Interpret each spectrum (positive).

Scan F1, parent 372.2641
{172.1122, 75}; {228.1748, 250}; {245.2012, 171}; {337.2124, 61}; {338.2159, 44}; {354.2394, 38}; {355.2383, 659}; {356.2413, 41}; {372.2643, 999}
Ion C22H34N3O2+, likely [M+H]+ of C22H33N3O2; structure open. Estimated probability 0.85. Elutes at 2584 s.
Peak assignments: 372.2643 C22H34N3O2+ precursor; 355.2383 C22H31N2O2+ loss of NH3; 245.2012 C16H25N2+ loss of C6H9NO2; 228.1748 C16H22N+ loss of C6H12N2O2; 172.1122 C12H14N+

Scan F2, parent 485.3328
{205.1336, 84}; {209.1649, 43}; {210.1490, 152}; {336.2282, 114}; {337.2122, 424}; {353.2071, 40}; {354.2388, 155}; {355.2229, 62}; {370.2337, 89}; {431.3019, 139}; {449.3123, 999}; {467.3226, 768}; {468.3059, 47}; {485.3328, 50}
Ion C24H45N4O6+, likely [M+H]+ of C24H44N4O6; structure open. Estimated probability 0.94. Elutes at 2591 s.
Peak assignments: 485.3328 C24H45N4O6+ precursor; 468.3059 C24H42N3O6+ loss of NH3; 467.3226 C24H43N4O5+ loss of H2O; 449.3123 C24H41N4O4+ loss of 2 H2O; 431.3019 C24H39N4O3+ loss of 3 H2O; 370.2337 C18H32N3O5+ loss of C6H13NO; 355.2229 C18H31N2O5+ loss of C6H14N2O; 354.2388 C18H32N3O4+ loss of C6H13NO2; 337.2122 C18H29N2O4+ loss of C6H16N2O2; 336.2282 C18H30N3O3+ loss of C6H15NO3; 210.1490 C12H20NO2+; 209.1649 C12H21N2O+; 205.1336 C12H17N2O+

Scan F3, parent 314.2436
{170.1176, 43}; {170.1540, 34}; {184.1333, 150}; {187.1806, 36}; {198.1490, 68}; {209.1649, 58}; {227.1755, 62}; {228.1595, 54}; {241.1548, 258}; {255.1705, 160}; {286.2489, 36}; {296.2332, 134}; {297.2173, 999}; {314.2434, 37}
Composition C16H32N3O3+; not identified further. Estimated probability 0.99. Elutes at 2594 s.
Peak assignments: 314.2434 C16H32N3O3+ precursor; 297.2173 C16H29N2O3+ loss of NH3; 296.2332 C16H30N3O2+ loss of H2O; 255.1705 C13H23N2O3+ loss of C3H9N; 241.1548 C12H21N2O3+ loss of C4H11N; 228.1595 C12H22NO3+ loss of C4H10N2; 227.1755 C12H23N2O2+ loss of C4H9NO; 209.1649 C12H21N2O+ loss of C4H11NO2; 198.1490 C11H20NO2+ loss of C5H12N2O; 184.1333 C10H18NO2+ loss of C6H14N2O; 170.1176 C9H16NO2+ loss of C7H16N2O

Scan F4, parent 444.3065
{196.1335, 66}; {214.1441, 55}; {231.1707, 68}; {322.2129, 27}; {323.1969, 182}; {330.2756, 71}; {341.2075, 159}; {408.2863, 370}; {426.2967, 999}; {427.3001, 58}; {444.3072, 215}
Ion C22H42N3O6+, likely [M+H]+ of C22H41N3O6; structure open. Estimated probability 0.93. Elutes at 2608 s.
Peak assignments: 444.3072 C22H42N3O6+ precursor; 426.2967 C22H40N3O5+ loss of H2O; 408.2863 C22H38N3O4+ loss of 2 H2O; 341.2075 C17H29N2O5+ loss of C5H13NO; 330.2756 C17H36N3O3+ loss of C5H6O3; 231.1707 C11H23N2O3+; 214.1441 C11H20NO3+; 196.1335 C11H18NO2+

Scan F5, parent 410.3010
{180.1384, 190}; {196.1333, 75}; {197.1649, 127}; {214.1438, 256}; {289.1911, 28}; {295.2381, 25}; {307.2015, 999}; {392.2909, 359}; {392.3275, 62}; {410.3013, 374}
Ion C22H40N3O4+, likely [M+H]+ of C22H39N3O4; structure open. Estimated probability 0.74. Elutes at 2621 s.
Peak assignments: 410.3013 C22H40N3O4+ precursor; 392.2909 C22H38N3O3+ loss of H2O; 307.2015 C17H27N2O3+ loss of C5H13NO; 214.1438 C11H20NO3+ loss of C11H20N2O; 197.1649 C11H21N2O+; 196.1333 C11H18NO2+; 180.1384 C11H18NO+

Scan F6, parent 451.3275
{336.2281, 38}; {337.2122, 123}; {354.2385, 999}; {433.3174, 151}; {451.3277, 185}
Tentative composition C24H43N4O4+. Estimated probability 0.61. Elutes at 2624 s.
Structure candidates for C24H42N4O4 [M+H]+, most likely first: O=C1CCCCC(=O)NCCCCCCNC(=O)CCCCC(=O)NCCCCC=CN1 (in silico) 12%; not listed 88%
Peak assignments: 451.3277 C24H43N4O4+ precursor; 433.3174 C24H41N4O3+ loss of H2O; 354.2385 C18H32N3O4+ loss of C6H11N; 337.2122 C18H29N2O4+ loss of C6H14N2

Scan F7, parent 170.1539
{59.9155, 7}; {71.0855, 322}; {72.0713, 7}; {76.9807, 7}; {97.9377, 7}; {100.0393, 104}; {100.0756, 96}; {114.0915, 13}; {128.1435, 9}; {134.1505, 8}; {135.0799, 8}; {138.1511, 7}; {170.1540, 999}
Ion C10H20NO+, likely [M+H]+ of C10H19NO; structure open. Estimated probability 0.93. Elutes at 2667 s.
Peak assignments: 170.1540 C10H20NO+ precursor; 100.0756 C5H10NO+ loss of C5H10; 71.0855 C5H11+ loss of C5H9NO

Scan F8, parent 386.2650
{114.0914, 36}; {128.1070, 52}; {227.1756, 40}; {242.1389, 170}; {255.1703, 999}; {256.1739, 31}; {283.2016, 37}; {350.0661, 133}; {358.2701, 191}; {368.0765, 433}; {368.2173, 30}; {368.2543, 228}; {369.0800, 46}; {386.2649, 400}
Ion C19H36N3O5+, likely [M+H]+ of C19H35N3O5; structure open. Estimated probability 0.99. Elutes at 2673 s.
Peak assignments: 386.2649 C19H36N3O5+ precursor; 368.2543 C19H34N3O4+ loss of H2O; 358.2701 C18H36N3O4+ loss of CO; 255.1703 C13H23N2O3+ loss of C6H13NO2; 242.1389 C12H20NO4+ loss of C7H16N2O; 227.1756 C12H23N2O2+ loss of C7H13NO3; 128.1070 C7H14NO+

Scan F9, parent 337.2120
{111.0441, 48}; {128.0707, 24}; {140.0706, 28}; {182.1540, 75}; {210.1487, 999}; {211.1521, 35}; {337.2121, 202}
Ion C18H29N2O4+, likely [M+H]+ of C18H28N2O4; structure open. Estimated probability 0.74. Elutes at 2680 s.
Peak assignments: 337.2121 C18H29N2O4+ precursor; 210.1487 C12H20NO2+ loss of C6H9NO2; 182.1540 C11H20NO+ loss of C7H9NO3; 111.0441 C6H7O2+

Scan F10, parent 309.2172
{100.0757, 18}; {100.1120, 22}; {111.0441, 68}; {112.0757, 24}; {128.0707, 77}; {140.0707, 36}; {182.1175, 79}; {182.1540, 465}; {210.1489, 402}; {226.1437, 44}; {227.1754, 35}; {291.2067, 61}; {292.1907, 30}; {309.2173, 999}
Ion C17H29N2O3+, likely [M+H]+ of C17H28N2O3; structure open. Estimated probability 0.80. Elutes at 2691 s.
Peak assignments: 309.2173 C17H29N2O3+ precursor; 292.1907 C17H26NO3+ loss of NH3; 291.2067 C17H27N2O2+ loss of H2O; 227.1754 C12H23N2O2+ loss of C5H6O; 226.1437 C12H20NO3+ loss of C5H9N; 210.1489 C12H20NO2+ loss of C5H9NO; 182.1540 C11H20NO+ loss of C6H9NO2; 182.1175 C10H16NO2+ loss of C7H13NO; 140.0707 C7H10NO2+ loss of C10H19NO; 128.0707 C6H10NO2+ loss of C11H19NO; 112.0757 C6H10NO+ loss of C11H19NO2; 111.0441 C6H7O2+ loss of C11H22N2O; 100.1120 C6H14N+

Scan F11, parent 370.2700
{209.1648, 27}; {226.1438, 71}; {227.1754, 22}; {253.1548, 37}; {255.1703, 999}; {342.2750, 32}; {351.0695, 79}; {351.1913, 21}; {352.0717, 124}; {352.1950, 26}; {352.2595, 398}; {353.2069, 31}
Composition C19H36N3O4+; not identified further. Estimated probability 0.90. Elutes at 2694 s.
Peak assignments: 352.2595 C19H34N3O3+ loss of H2O; 255.1703 C13H23N2O3+ loss of C6H13NO; 226.1438 C12H20NO3+ loss of C7H16N2O

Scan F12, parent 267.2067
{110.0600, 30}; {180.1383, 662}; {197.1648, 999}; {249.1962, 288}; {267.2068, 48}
Ion C15H27N2O2+, likely [M+H]+ of C15H26N2O2; structure open. Estimated probability 0.91. Elutes at 2700 s.
Peak assignments: 267.2068 C15H27N2O2+ precursor; 249.1962 C15H25N2O+ loss of H2O; 197.1648 C11H21N2O+ loss of C4H6O; 180.1383 C11H18NO+ loss of C4H9NO

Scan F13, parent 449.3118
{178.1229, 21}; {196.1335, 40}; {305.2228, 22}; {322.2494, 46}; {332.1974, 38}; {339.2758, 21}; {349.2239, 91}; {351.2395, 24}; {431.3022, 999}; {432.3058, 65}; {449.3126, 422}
Composition C24H41N4O4+; not identified further. Estimated probability 0.99. Elutes at 2707 s.
Peak assignments: 449.3126 C24H41N4O4+ precursor; 431.3022 C24H39N4O3+ loss of H2O; 349.2239 C18H29N4O3+ loss of C6H12O; 322.2494 C18H32N3O2+ loss of C6H9NO2

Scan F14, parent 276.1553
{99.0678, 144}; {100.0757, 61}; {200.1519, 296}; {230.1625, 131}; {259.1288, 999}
Formula C11H21N3O5 ([M+H]+), rings plus double bonds: 3. No structure assigned. Elutes at 2714 s.
Peak assignments: 259.1288 C11H19N2O5+ loss of NH3; 100.0757 C5H10NO+ loss of C6H12N2O4

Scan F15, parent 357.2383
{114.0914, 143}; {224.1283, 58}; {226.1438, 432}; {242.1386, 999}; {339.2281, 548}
Ion C18H33N2O5+, likely [M+H]+ of C18H32N2O5; structure open. Estimated probability 0.94. Elutes at 2725 s.
Peak assignments: 339.2281 C18H31N2O4+ loss of H2O; 242.1386 C12H20NO4+ loss of C6H13NO; 226.1438 C12H20NO3+ loss of C6H13NO2; 224.1283 C12H18NO3+ loss of C6H15NO2; 114.0914 C6H12NO+

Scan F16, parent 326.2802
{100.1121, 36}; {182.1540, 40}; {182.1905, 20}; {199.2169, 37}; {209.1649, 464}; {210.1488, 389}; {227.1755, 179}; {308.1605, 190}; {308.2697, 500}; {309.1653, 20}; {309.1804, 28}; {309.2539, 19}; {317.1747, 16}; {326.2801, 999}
Composition C18H36N3O2+; not identified further. Estimated probability 0.99. Elutes at 2737 s.
Structure candidates for C18H35N3O2 [M+H]+, most likely first: O=C1CCCCC(=O)NCCCCCCNCCCCCCN1 (in silico) 14%; not listed 86%
Peak assignments: 326.2801 C18H36N3O2+ precursor; 308.2697 C18H34N3O+ loss of H2O; 227.1755 C12H23N2O2+ loss of C6H13N; 210.1488 C12H20NO2+ loss of C6H16N2; 209.1649 C12H21N2O+ loss of C6H15NO; 199.2169 C12H27N2+ loss of C6H9NO2; 182.1540 C11H20NO+ loss of C7H16N2O; 100.1121 C6H14N+

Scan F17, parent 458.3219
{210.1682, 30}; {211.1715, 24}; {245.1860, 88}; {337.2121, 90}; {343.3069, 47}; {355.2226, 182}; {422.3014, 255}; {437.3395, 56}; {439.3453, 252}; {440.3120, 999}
Ion C23H44N3O6+, likely [M+H]+ of C23H43N3O6; structure open. Estimated probability 0.96. Elutes at 2763 s.
Peak assignments: 440.3120 C23H42N3O5+ loss of H2O; 422.3014 C23H40N3O4+ loss of 2 H2O; 355.2226 C18H31N2O5+ loss of C5H13NO; 245.1860 C12H25N2O3+

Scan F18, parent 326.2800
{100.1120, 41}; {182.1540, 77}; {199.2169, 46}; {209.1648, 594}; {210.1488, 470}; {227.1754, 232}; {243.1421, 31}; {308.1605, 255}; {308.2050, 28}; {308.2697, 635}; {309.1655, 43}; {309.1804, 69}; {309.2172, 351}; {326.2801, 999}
Composition C18H36N3O2+; not identified further. Estimated probability 0.99. Elutes at 2770 s.
Structure candidates for C18H35N3O2 [M+H]+, most likely first: O=C1CCCCC(=O)NCCCCCCNCCCCCCN1 (in silico) 14%; not listed 86%
Peak assignments: 326.2801 C18H36N3O2+ precursor; 308.2697 C18H34N3O+ loss of H2O; 227.1754 C12H23N2O2+ loss of C6H13N; 210.1488 C12H20NO2+ loss of C6H16N2; 209.1648 C12H21N2O+ loss of C6H15NO; 199.2169 C12H27N2+ loss of C6H9NO2; 182.1540 C11H20NO+ loss of C7H16N2O; 100.1120 C6H14N+

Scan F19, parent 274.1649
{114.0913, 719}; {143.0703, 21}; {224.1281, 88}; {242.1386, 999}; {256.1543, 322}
Ion C13H24NO5+, likely [M+H]+ of C13H23NO5; structure open. Estimated probability 0.98. Elutes at 2771 s.
Structure candidates for C13H23NO5 [M+H]+, most likely first: O=C(O)CCCCCNC(=O)CCCCCC(=O)O (in silico) 11%; 6-[(6-methoxy-6-oxohexyl)amino]-6-oxohexanoic acid, COC(=O)CCCCCNC(=O)CCCCC(=O)O 10%; not listed 79%
Peak assignments: 256.1543 C13H22NO4+ loss of H2O; 242.1386 C12H20NO4+ loss of CH4O; 224.1281 C12H18NO3+ loss of CH6O2; 114.0913 C6H12NO+ loss of C7H12O4

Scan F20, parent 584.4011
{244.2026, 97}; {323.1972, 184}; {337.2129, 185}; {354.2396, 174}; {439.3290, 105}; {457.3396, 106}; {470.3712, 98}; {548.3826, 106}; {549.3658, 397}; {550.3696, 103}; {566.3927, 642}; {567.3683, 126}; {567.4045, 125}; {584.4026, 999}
Ion C29H54N5O7+, likely [M+H]+ of C29H53N5O7; structure open. Likely class: Fatty Acyls. Estimated probability 0.97. Elutes at 2854 s.
Peak assignments: 584.4026 C29H54N5O7+ precursor; 566.3927 C29H52N5O6+ loss of H2O; 549.3658 C29H49N4O6+ loss of H2O + NH3; 548.3826 C29H50N5O5+ loss of 2 H2O; 470.3712 C24H48N5O4+ loss of C5H6O3; 354.2396 C18H32N3O4+; 337.2129 C18H29N2O4+; 323.1972 C17H27N2O4+; 244.2026 C12H26N3O2+

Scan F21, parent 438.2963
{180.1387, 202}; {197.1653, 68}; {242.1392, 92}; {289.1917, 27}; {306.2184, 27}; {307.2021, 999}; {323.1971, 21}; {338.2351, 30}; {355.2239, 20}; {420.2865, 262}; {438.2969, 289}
Tentative composition C23H40N3O5+. Estimated probability 0.56. Elutes at 2874 s.
Peak assignments: 438.2969 C23H40N3O5+ precursor; 420.2865 C23H38N3O4+ loss of H2O; 307.2021 C17H27N2O3+ loss of C6H13NO2; 242.1392 C12H20NO4+ loss of C11H20N2O; 197.1653 C11H21N2O+; 180.1387 C11H18NO+

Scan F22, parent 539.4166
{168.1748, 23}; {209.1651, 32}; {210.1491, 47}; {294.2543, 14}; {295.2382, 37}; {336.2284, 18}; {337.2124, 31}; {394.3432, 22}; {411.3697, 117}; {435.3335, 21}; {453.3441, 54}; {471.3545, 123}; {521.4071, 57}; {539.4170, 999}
Ion C29H55N4O5+, likely [M+H]+ of C29H54N4O5; structure open. Estimated probability 0.92. Elutes at 2899 s.
Peak assignments: 539.4170 C29H55N4O5+ precursor; 521.4071 C29H53N4O4+ loss of H2O; 471.3545 C24H47N4O5+ loss of C5H8; 453.3441 C24H45N4O4+ loss of C5H10O; 435.3335 C24H43N4O3+ loss of C5H12O2; 411.3697 C23H47N4O2+ loss of C6H8O3; 394.3432 C23H44N3O2+ loss of C6H11NO3; 337.2124 C18H29N2O4+; 336.2284 C18H30N3O3+; 295.2382 C17H31N2O2+; 294.2543 C17H32N3O+; 210.1491 C12H20NO2+; 209.1651 C12H21N2O+; 168.1748 C11H22N+

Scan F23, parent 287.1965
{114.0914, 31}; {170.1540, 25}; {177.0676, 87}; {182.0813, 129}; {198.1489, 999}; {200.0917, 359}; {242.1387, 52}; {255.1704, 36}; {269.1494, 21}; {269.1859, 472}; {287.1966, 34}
Ion C14H27N2O4+, likely [M+H]+ of C14H26N2O4; structure open. Estimated probability 0.94. Elutes at 2923 s.
Peak assignments: 287.1966 C14H27N2O4+ precursor; 269.1859 C14H25N2O3+ loss of H2O; 242.1387 C12H20NO4+ loss of C2H7N; 200.0917 C9H14NO4+ loss of C5H13N; 198.1489 C11H20NO2+ loss of C3H7NO2

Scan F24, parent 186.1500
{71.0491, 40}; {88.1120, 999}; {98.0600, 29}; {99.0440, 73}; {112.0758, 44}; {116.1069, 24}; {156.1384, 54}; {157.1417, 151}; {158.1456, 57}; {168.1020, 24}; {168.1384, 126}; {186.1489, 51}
Ion C10H20NO2+, likely [M+H]+ of C10H19NO2; structure open. Estimated probability 0.95. Elutes at 2938 s.
Structure candidates for C10H19NO2 [M+H]+, most likely first: N-(2-methylbutyl)-4-oxopentanamide, CCC(C)CNC(=O)CCC(C)=O 15%; 4-oxo-N-pentylpentanamide, CCCCCNC(=O)CCC(C)=O 6%; not listed 79%
Peak assignments: 186.1489 C10H20NO2+ precursor; 168.1384 C10H18NO+ loss of H2O; 156.1384 C9H18NO+ loss of CH2O; 112.0758 C6H10NO+ loss of C4H10O; 99.0440 C5H7O2+ loss of C5H13N; 88.1120 C5H14N+ loss of C5H6O2

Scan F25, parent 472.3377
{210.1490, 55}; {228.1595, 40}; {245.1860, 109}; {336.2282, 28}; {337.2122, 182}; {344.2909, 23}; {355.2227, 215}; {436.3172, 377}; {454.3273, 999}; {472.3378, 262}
Ion C24H46N3O6+, likely [M+H]+ of C24H45N3O6; structure open. Estimated probability 0.91. Elutes at 2980 s.
Peak assignments: 472.3378 C24H46N3O6+ precursor; 454.3273 C24H44N3O5+ loss of H2O; 436.3172 C24H42N3O4+ loss of 2 H2O; 355.2227 C18H31N2O5+ loss of C6H15NO; 245.1860 C12H25N2O3+; 228.1595 C12H22NO3+; 210.1490 C12H20NO2+

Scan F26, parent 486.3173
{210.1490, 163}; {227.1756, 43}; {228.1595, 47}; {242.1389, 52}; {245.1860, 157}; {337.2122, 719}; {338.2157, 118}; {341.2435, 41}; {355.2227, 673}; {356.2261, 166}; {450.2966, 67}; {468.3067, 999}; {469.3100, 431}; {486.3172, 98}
Ion C24H44N3O7+, likely [M+H]+ of C24H43N3O7; structure open. Estimated probability 0.99. Elutes at 2991 s.
Structure candidates for C24H43N3O7 [M+H]+, most likely first: O=C(O)CCCCCNC(=O)CCCCCNC(=O)CCCCCNC(=O)CCCCC(=O)O 25%; not listed 75%
Peak assignments: 486.3172 C24H44N3O7+ precursor; 468.3067 C24H42N3O6+ loss of H2O; 450.2966 C24H40N3O5+ loss of 2 H2O; 355.2227 C18H31N2O5+ loss of C6H13NO2; 341.2435 C18H33N2O4+ loss of C6H11NO3; 337.2122 C18H29N2O4+ loss of C6H15NO3; 245.1860 C12H25N2O3+; 242.1389 C12H20NO4+; 228.1595 C12H22NO3+; 227.1756 C12H23N2O2+; 210.1490 C12H20NO2+

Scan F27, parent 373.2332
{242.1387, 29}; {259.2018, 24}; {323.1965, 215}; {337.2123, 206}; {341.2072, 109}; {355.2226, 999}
Ion C18H33N2O6+, likely [M+H]+ of C18H32N2O6; structure open. Estimated probability 0.96. Elutes at 2998 s.
Structure candidates for C18H32N2O6 [M+H]+, most likely first: O=C(O)CCCCC(=O)NCCCCCCNC(=O)CCCCC(=O)O 23%; O=C(O)CCCCCNC(=O)CCCCCNC(=O)CCCCC(=O)O (in silico) 13%; not listed 64%
Peak assignments: 355.2226 C18H31N2O5+ loss of H2O; 341.2072 C17H29N2O5+ loss of CH4O; 337.2123 C18H29N2O4+ loss of 2 H2O; 323.1965 C17H27N2O4+ loss of CH6O2

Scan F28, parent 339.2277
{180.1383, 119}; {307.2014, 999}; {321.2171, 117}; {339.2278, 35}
Ion C18H31N2O4+, likely [M+H]+ of C18H30N2O4; structure open. Estimated probability 0.77. Elutes at 3001 s.
Structure candidates for C18H30N2O4 [M+H]+, most likely first: COCCN1C(=O)CC2C(CNC(=O)C3CCOCC3)C(C)CC21 16%; not listed 84%
Peak assignments: 339.2278 C18H31N2O4+ precursor; 321.2171 C18H29N2O3+ loss of H2O; 307.2014 C17H27N2O3+ loss of CH4O; 180.1383 C11H18NO+ loss of C7H13NO3

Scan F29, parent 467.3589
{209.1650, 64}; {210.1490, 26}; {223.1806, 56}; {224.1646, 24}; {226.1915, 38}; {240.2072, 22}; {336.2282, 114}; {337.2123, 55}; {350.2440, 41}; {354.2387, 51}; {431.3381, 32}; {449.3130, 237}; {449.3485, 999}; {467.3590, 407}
Ion C25H47N4O4+, likely [M+H]+ of C25H46N4O4; structure open. Estimated probability 0.94. Elutes at 3023 s.
Structure candidates for C25H46N4O4 [M+H]+, most likely first: O=C1CCCCCC(=O)NCCCCCCNC(=O)CCCCC(=O)NCCCCCCN1 (in silico) 7%; O=C1CCCCC(=O)NCCCCCCNC(=O)CCCCC(=O)NCCCCCCCN1 (in silico) 3%; not listed 90%
Peak assignments: 467.3590 C25H47N4O4+ precursor; 449.3485 C25H45N4O3+ loss of H2O; 354.2387 C18H32N3O4+ loss of C7H15N; 350.2440 C19H32N3O3+ loss of C6H15NO; 337.2123 C18H29N2O4+ loss of C7H18N2; 336.2282 C18H30N3O3+ loss of C7H17NO; 223.1806 C13H23N2O+; 209.1650 C12H21N2O+

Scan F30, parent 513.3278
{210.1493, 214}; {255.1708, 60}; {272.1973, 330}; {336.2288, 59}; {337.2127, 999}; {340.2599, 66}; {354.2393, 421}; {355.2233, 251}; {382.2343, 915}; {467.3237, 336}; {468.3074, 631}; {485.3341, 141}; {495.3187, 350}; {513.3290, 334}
Ion C25H45N4O7+, likely [M+H]+ of C25H44N4O7; structure open. Estimated probability 0.99. Elutes at 3025 s.
Peak assignments: 513.3290 C25H45N4O7+ precursor; 495.3187 C25H43N4O6+ loss of H2O; 485.3341 C24H45N4O6+ loss of CO; 468.3074 C24H42N3O6+ loss of CH3NO; 467.3237 C24H43N4O5+ loss of CH2O2; 382.2343 C19H32N3O5+ loss of C6H13NO2; 355.2233 C18H31N2O5+ loss of C7H14N2O2; 354.2393 C18H32N3O4+ loss of C7H13NO3; 340.2599 C18H34N3O3+ loss of C7H11NO4; 337.2127 C18H29N2O4+ loss of C7H16N2O3; 336.2288 C18H30N3O3+ loss of C7H15NO4; 272.1973 C13H26N3O3+; 255.1708 C13H23N2O3+; 210.1493 C12H20NO2+

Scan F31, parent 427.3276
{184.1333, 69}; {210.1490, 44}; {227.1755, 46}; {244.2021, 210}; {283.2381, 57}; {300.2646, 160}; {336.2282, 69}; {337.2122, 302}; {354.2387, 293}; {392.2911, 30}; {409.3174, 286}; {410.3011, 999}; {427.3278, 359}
Ion C22H43N4O4+, likely [M+H]+ of C22H42N4O4; structure open. Estimated probability 0.99. Elutes at 3049 s.
Peak assignments: 427.3278 C22H43N4O4+ precursor; 410.3011 C22H40N3O4+ loss of NH3; 409.3174 C22H41N4O3+ loss of H2O; 354.2387 C18H32N3O4+ loss of C4H11N; 300.2646 C16H34N3O2+ loss of C6H9NO2; 283.2381 C16H31N2O2+ loss of C6H12N2O2; 244.2021 C12H26N3O2+ loss of C10H17NO2; 227.1755 C12H23N2O2+; 210.1490 C12H20NO2+; 184.1333 C10H18NO2+

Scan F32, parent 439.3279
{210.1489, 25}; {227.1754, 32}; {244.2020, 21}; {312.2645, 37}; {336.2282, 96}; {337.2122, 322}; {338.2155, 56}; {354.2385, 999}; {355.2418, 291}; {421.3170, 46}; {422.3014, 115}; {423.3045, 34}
Ion C23H43N4O4+, likely [M+H]+ of C23H42N4O4; structure open. Estimated probability 0.74. Elutes at 3064 s.
Peak assignments: 422.3014 C23H40N3O4+ loss of NH3; 421.3170 C23H41N4O3+ loss of H2O; 354.2385 C18H32N3O4+ loss of C5H11N; 337.2122 C18H29N2O4+ loss of C5H14N2; 336.2282 C18H30N3O3+ loss of C5H13NO

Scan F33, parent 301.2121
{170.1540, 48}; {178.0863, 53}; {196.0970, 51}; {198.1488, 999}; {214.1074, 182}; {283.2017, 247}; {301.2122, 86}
Ion C15H29N2O4+, likely [M+H]+ of C15H28N2O4; structure open. Estimated probability 0.95. Elutes at 3083 s.
Peak assignments: 301.2122 C15H29N2O4+ precursor; 283.2017 C15H27N2O3+ loss of H2O; 214.1074 C10H16NO4+ loss of C5H13N; 198.1488 C11H20NO2+ loss of C4H9NO2; 170.1540 C10H20NO+ loss of C5H9NO3

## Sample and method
Source given for the study: environmental samples
Instrument: LTQ Orbitrap Velos Pro
Study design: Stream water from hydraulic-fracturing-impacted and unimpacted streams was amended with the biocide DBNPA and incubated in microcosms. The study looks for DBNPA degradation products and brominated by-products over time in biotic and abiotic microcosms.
Material: stream water
Setting: Laurel stream
Treatment: DBNPA biocide
Microcosm type: abiotic
Health: hydraulic fracturing impacted
Time: day 0
Study: The impacts of the biocide 2-2-dibromo-3-nitrilopropionamide on microbial community structure and degradation potential in streams impacted by hydraulic fracturing activity
